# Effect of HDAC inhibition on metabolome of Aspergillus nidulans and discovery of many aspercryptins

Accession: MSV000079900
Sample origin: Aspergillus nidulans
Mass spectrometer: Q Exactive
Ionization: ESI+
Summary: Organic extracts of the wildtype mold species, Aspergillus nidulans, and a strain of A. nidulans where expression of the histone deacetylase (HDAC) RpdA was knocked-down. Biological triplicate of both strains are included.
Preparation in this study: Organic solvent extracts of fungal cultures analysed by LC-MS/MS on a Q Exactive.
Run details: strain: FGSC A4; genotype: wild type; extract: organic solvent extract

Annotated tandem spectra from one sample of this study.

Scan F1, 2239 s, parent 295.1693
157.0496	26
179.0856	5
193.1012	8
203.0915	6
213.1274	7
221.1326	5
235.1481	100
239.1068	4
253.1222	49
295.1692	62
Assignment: The ion is C20H23O2+. Estimated probability 1.00.

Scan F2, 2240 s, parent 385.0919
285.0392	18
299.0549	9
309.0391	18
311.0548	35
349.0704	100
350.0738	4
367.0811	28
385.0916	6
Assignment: C20H17O8+; most likely C20H16O8 as [M+H]+. No structure assigned. Likely class: Anthracenes. Estimated probability 0.97.
Chance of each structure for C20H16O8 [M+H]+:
- Nidurufin, CC12CCC(O)C(O1)c1c(cc3c(c1O)C(=O)c1c(O)cc(O)cc1C3=O)O2: 0.08
- CC12CC(O)CC(O1)c1c(cc3c(c1O)C(=O)c1c(O)cc(O)cc1C3=O)O2 (in silico): 0.05
- CC12Oc3cc4c(c(O)c3C(CCC1O)O2)C(=O)c1c(O)cc(O)cc1C4=O (in silico): 0.04
- other: 0.83

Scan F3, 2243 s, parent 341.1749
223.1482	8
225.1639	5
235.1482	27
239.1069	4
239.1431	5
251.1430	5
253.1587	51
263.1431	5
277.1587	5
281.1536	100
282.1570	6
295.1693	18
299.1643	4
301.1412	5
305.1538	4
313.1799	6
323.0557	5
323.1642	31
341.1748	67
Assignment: The ion is C21H25O4+. Estimated probability 1.00.

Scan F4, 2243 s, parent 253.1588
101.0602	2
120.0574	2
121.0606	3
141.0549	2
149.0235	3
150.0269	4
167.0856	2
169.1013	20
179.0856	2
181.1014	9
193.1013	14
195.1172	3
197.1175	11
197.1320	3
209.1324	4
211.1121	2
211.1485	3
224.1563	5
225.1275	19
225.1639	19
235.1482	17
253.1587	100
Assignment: The ion is C18H21O+. Estimated probability 1.00.

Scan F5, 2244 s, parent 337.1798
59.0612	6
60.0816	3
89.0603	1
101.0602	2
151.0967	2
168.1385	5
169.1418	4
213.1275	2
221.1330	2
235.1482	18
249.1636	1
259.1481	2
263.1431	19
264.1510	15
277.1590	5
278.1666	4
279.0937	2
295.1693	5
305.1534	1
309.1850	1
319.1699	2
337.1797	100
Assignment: The ion is C22H25O3+. Estimated probability 0.99.

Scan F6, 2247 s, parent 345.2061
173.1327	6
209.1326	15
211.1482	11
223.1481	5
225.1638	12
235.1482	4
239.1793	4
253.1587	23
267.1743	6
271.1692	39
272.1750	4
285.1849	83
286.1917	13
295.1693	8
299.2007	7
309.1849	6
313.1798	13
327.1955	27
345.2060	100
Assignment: Peaks explained: 327.1955 C21H27O3+, 285.1849 C19H25O2+, 271.1692 C18H23O2+, 253.1587 C18H21O+. The ion is C21H29O4+. Estimated probability 0.99.

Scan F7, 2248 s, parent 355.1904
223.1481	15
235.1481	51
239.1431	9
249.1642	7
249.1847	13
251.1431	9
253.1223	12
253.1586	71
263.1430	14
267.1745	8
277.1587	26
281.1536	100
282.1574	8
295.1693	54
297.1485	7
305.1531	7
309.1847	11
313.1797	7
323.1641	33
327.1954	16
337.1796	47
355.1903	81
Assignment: Peaks explained: 281.1536 C19H21O2+, 253.1586 C18H21O+. The ion is C22H27O4+. Estimated probability 1.00.

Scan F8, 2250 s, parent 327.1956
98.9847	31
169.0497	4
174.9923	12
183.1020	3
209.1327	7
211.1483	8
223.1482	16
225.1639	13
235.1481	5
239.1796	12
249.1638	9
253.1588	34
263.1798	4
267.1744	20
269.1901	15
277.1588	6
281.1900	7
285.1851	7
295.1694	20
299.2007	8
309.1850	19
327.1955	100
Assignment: Fragment formulas: 295.1694 C20H23O2+, 253.1588 C18H21O+. The ion is C21H27O3+. Estimated probability 1.00.

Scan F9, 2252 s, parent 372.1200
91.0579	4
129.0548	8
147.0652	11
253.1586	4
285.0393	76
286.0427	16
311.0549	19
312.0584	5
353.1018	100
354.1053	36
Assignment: Not annotated.

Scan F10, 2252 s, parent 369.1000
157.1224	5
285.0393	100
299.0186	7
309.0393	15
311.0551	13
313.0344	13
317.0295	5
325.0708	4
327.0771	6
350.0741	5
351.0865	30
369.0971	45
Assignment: No confident match or formula.

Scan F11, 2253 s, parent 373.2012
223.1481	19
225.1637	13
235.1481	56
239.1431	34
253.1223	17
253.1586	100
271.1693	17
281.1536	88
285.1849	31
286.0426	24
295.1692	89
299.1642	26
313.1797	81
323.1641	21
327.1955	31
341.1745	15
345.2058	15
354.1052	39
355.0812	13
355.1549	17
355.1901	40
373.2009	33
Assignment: The ion is C22H29O5+. Estimated probability 1.00.

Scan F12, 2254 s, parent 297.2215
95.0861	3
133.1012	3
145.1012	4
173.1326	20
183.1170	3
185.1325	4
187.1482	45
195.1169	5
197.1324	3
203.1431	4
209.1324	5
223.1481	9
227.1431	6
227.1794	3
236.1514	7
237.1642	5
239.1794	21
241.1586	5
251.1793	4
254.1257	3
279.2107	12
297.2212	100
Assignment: Assigned ions: 279.2107 C21H27+, 239.1794 C18H23+, 187.1482 C14H19+, 173.1326 C13H17+. The ion is C21H29O+. Estimated probability 0.99.

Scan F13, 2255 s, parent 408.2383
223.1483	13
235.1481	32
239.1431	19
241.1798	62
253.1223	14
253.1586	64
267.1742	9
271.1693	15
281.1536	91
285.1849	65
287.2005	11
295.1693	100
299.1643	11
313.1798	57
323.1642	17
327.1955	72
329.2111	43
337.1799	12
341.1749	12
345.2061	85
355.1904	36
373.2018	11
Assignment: C22H34NO6+; most likely C22H30O6 as [M+NH4]+. No structure assigned. Estimated probability 0.99.

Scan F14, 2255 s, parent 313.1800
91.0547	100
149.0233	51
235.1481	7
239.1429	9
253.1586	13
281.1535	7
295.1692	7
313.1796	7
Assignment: The ion is C20H25O3+. Estimated probability 0.99.

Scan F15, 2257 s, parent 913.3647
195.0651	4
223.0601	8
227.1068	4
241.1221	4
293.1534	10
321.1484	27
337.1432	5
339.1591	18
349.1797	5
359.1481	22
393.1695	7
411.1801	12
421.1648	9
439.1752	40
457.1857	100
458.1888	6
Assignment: The ion is C50H57O16+. Estimated probability 0.93.

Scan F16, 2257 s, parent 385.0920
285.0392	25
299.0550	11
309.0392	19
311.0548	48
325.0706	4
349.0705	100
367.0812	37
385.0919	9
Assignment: Fragments: 367.0812 C20H15O7+, 349.0705 C20H13O6+, 311.0548 C17H11O6+. The ion is C20H17O8+. Estimated probability 1.00.

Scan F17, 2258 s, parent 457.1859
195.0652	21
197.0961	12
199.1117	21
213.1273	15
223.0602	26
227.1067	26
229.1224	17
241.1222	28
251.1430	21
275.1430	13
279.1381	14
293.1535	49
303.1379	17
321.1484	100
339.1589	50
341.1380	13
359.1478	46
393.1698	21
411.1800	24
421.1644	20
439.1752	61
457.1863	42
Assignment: The ion is C25H29O8+. Estimated probability 1.00.

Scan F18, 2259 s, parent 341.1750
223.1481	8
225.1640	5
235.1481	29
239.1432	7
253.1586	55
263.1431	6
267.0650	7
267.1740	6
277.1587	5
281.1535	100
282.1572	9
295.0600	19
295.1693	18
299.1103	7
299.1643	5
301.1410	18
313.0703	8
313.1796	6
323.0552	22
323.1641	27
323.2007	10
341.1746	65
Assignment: The ion is C21H25O4+. Estimated probability 1.00.

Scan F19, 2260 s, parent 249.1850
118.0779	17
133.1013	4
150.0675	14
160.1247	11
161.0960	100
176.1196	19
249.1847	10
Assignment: Assigned ions: 161.0960 C11H13O+, 133.1013 C10H13+. The ion is C16H25O2+. Estimated probability 0.98.

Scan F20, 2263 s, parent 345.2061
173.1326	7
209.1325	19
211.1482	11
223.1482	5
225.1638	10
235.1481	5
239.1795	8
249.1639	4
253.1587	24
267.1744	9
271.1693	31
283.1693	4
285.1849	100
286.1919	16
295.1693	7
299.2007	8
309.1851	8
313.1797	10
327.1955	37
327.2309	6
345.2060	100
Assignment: Assigned ions: 327.1955 C21H27O3+, 285.1849 C19H25O2+, 271.1693 C18H23O2+, 253.1587 C18H21O+, 211.1482 C16H19+, 209.1325 C16H17+. The ion is C21H29O4+. Estimated probability 0.99.

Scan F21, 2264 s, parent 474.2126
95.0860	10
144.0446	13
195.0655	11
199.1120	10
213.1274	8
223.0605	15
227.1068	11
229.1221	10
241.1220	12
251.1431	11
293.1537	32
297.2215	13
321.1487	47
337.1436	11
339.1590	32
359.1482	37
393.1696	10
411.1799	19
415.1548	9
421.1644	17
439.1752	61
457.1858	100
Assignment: C25H32NO8+; most likely C25H28O8 as [M+NH4]+. No structure assigned. Estimated probability 0.98.
Chance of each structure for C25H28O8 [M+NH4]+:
- Dehydroaustinol, C=C1C2(C=CC(=O)OC2(C)C)CCC2(C)C13OC14C(=O)OC(C)(C(=C)C12C(=O)OC4C)C3O: 0.18
- Brasilianoid I, C=C1C2(C)OC(=O)C3(O)C(C)OC(=O)C13C1(C)CCC3(C=CC(=O)OC3(C)C)C(C)=C1C2=O: 0.06
- C=C1C2(C)CC3C4(C)OC(C5OC56C4=CC(=O)OC6(C)C)C3(C)C13C(=O)OC(C)C3(O)C2=O: 0.03
- other: 0.73

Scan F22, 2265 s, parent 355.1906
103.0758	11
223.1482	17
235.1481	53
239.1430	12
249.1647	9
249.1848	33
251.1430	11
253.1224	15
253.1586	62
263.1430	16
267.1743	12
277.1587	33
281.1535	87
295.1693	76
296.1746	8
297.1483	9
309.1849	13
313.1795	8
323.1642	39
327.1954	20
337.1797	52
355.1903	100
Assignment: Peaks explained: 295.1693 C20H23O2+, 281.1535 C19H21O2+, 253.1586 C18H21O+, 235.1481 C18H19+. The ion is C22H27O4+. May be an in-source fragment. Estimated probability 1.00.

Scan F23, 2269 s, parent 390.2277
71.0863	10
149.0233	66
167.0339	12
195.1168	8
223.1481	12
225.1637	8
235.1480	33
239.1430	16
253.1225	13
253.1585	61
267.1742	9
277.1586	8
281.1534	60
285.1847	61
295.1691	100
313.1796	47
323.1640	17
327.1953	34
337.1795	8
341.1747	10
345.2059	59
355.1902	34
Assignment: The ion is C22H32NO5+. Likely class: Prenol lipids. Estimated probability 0.95.

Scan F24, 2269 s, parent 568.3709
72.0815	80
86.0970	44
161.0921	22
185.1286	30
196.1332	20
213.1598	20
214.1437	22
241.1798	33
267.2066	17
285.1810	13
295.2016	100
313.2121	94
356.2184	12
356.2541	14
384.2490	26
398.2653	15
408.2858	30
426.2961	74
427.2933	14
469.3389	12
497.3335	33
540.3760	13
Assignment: Assigned ions: 497.3335 C25H45N4O6+, 426.2961 C22H40N3O5+, 295.2016 C16H27N2O3+, 241.1798 C14H25O3+, 86.0970 C5H12N+, 72.0815 C4H10N+. C28H50N5O7+; most likely C28H49N5O7 as [M+H]+. No structure assigned. Estimated probability 0.95.
Chance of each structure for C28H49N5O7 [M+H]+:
- CCCCCCCCC1CC(=O)NCC(=O)NC(C)C(=O)NC(CC(C)C)C(=O)NC(C)C(=O)NC(C)C(=O)O1 (in silico): 0.08
- Isariin C, CCCCCCC1CC(=O)NCC(=O)NC(C(C)C)C(=O)NC(CC(C)C)C(=O)NC(C)C(=O)NC(C)C(=O)O1: 0.05
- CCCCCCC(C)C1CC(=O)NCC(=O)NC(C)C(=O)NC(CC(C)C)C(=O)NC(C)C(=O)NC(C)C(=O)O1 (in silico): 0.03
- other: 0.84

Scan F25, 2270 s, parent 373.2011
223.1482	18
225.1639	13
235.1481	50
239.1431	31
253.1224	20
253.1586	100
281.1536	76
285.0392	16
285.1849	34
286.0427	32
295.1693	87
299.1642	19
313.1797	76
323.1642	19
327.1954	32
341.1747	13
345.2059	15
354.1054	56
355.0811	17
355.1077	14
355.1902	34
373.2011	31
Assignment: The ion is C22H29O5+. Estimated probability 1.00.
